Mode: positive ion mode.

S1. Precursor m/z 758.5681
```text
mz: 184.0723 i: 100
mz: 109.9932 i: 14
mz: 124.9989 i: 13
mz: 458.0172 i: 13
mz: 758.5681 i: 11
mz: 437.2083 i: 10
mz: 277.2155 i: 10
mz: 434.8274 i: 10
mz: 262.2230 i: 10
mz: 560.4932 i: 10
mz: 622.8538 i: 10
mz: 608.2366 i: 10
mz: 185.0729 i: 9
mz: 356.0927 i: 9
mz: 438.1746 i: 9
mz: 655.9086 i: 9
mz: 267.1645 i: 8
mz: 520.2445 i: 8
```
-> [M+H]+ of PC 34:2, C42H80NO8P (rule-based lipid annotation). Retention time: 4.6 min.

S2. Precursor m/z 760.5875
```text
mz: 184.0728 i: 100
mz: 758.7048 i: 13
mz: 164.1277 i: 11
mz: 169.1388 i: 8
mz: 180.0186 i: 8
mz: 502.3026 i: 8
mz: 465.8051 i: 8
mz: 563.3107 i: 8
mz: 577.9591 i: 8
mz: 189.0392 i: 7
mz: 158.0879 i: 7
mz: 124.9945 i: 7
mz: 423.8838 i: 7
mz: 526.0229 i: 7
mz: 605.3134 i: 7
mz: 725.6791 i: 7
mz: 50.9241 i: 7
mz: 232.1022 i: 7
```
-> Level 3: PC 34:1 | C42H82NO8P | [M+H]+. Retention time: 4.8 min.

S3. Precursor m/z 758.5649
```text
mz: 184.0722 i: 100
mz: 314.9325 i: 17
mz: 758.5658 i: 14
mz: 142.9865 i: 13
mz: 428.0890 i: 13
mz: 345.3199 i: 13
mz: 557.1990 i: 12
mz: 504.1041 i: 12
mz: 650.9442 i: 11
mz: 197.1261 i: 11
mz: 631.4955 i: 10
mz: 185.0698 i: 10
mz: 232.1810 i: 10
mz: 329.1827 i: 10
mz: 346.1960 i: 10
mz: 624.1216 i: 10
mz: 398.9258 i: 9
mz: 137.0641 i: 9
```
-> PC 34:2, C42H80NO8P, [M+H]+; phosphatidylcholine by its class-specific fragments. Retention time: 5.7 min.

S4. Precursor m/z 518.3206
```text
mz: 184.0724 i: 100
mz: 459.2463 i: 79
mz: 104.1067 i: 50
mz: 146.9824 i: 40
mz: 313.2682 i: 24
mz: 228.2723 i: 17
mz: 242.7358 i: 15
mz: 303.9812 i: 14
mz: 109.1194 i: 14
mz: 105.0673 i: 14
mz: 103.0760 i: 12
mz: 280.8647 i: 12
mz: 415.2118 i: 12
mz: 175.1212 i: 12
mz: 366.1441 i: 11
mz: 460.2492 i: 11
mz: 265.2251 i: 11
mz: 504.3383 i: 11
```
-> The ion is C24H50NNaO7P+. Likely class: Glycerophospholipids. Retention time: 6.2 min.

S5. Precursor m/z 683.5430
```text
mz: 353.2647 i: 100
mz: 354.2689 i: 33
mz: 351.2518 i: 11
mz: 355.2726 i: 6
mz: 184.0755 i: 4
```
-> The ion is C38H76NaO8+. Retention time: 7.7 min.

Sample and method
Source given for the study: Pseudomonas aeruginosa group
Acquired on: maXis
Sample: material: sputum culture in artificial CF medium; setting: pH 8
Project: WinCF pH Experiments
Tags: cystic fibrosis
Repository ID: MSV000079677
